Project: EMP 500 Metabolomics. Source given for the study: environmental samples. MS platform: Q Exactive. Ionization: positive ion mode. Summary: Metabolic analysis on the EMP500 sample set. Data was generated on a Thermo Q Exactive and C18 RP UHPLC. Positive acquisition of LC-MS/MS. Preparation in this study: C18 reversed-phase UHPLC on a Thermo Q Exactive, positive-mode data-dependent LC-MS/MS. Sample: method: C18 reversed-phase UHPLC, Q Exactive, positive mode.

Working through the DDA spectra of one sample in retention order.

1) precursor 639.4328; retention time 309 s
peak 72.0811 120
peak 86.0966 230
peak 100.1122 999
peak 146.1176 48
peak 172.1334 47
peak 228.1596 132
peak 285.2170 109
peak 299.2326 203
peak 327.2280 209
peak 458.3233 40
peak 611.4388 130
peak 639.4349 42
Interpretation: Likely formula C33H58N4O8 ([M+H]+, ion C33H59N4O8+).
Assigned peaks: m/z 639.4349 precursor; m/z 611.4388 C32H59N4O7+ loss of CO; m/z 458.3233 C23H44N3O6+ loss of C10H15NO2; m/z 327.2280 C17H31N2O4+; m/z 299.2326 C16H31N2O3+; m/z 285.2170 C15H29N2O3+; m/z 228.1596 C12H22NO3+; m/z 172.1334 C9H18NO2+; m/z 146.1176 C7H16NO2+; m/z 100.1122 C6H14N+; m/z 86.0966 C5H12N+; m/z 72.0811 C4H10N+
Candidates for C33H58N4O8 [M+H]+, with the chance of each: Sporidesmolide-I, CC(C)CC1N=C(O)C(C(C)C)N=C(O)C(C(C)C)OC(=O)C(CC(C)C)N(C)C(=O)C(C(C)C)N=C(O)C(C(C)C)OC1=O 30%; CC(C)CC1NC(=O)C(C(C)C)NC(=O)CC(C)COC(=O)C(CC(C)C)N(C)C(=O)C(C(C)C)NC(=O)C(C(C)C)OC1=O 15%; other 55%

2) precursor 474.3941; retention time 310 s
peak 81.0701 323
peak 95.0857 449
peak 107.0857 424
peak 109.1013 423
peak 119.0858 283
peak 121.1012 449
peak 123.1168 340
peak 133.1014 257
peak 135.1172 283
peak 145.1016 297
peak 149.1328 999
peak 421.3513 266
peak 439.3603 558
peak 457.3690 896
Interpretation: Likely formula C30H48O3 ([M+NH4]+, ion C30H52NO3+).
Assigned peaks: m/z 457.3690 C30H49O3+ loss of NH3; m/z 149.1328 C11H17+; m/z 145.1016 C11H13+; m/z 135.1172 C10H15+; m/z 133.1014 C10H13+; m/z 123.1168 C9H15+; m/z 119.0858 C9H11+; m/z 109.1013 C8H13+; m/z 107.0857 C8H11+; m/z 95.0857 C7H11+; m/z 81.0701 C6H9+

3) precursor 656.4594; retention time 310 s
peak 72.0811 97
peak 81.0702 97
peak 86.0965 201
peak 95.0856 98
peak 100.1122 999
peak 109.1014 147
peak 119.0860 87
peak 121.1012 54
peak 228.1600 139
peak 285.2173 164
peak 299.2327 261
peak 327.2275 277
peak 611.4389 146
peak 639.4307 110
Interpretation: Likely formula C33H58N4O8 ([M+NH4]+, ion C33H62N5O8+).
Assigned peaks: m/z 639.4307 C33H59N4O8+ loss of NH3; m/z 611.4389 C32H59N4O7+ loss of CH3NO; m/z 327.2275 C17H31N2O4+; m/z 299.2327 C16H31N2O3+; m/z 285.2173 C15H29N2O3+; m/z 228.1600 C12H22NO3+; m/z 119.0860 C9H11+; m/z 109.1014 C8H13+; m/z 100.1122 C6H14N+; m/z 95.0856 C7H11+; m/z 86.0965 C5H12N+; m/z 81.0702 C6H9+; m/z 72.0811 C4H10N+
Candidates for C33H58N4O8 [M+NH4]+, with the chance of each: CC(C)CC1NC(=O)C(C(C)C)NC(=O)CC(C)COC(=O)C(CC(C)C)N(C)C(=O)C(C(C)C)NC(=O)C(C(C)C)OC1=O 15%; Sporidesmolide-I, CC(C)CC1N=C(O)C(C(C)C)N=C(O)C(C(C)C)OC(=O)C(CC(C)C)N(C)C(=O)C(C(C)C)N=C(O)C(C(C)C)OC1=O 7%; other 78%

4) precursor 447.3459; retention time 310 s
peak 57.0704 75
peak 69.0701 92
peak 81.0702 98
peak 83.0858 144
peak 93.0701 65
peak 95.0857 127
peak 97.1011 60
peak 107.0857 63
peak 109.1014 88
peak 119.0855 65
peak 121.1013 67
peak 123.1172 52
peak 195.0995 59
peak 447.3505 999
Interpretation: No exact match. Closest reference: Ergosterol peroxide, CC(C)C(C)C=CC(C)C1CCC2C1(C)CCC1C23C=CC2(CC(O)CCC12C)OO3 ([M+H]+ 429.3363), shifted by +18.0106 (+H2O). Ion formula C28H47O4+. The formula is firmer than the structure.
Assigned peaks: m/z 447.3505 precursor; m/z 123.1172 C9H15+; m/z 119.0855 C9H11+; m/z 109.1014 C8H13+; m/z 107.0857 C8H11+; m/z 97.1011 C7H13+; m/z 95.0857 C7H11+; m/z 93.0701 C7H9+; m/z 83.0858 C6H11+; m/z 81.0702 C6H9+; m/z 69.0701 C5H9+; m/z 57.0704 C4H9+

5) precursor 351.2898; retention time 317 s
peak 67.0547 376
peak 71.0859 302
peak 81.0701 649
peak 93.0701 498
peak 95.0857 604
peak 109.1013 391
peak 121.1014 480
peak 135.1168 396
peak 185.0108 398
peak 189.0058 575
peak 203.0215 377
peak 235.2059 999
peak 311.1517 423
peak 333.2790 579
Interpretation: Composition C22H39O3+; not identified further.
Assigned peaks: m/z 333.2790 C22H37O2+ loss of H2O; m/z 235.2059 C16H27O+ loss of C6H12O2; m/z 135.1168 C10H15+; m/z 109.1013 C8H13+; m/z 95.0857 C7H11+; m/z 93.0701 C7H9+; m/z 81.0701 C6H9+; m/z 71.0859 C5H11+; m/z 67.0547 C5H7+
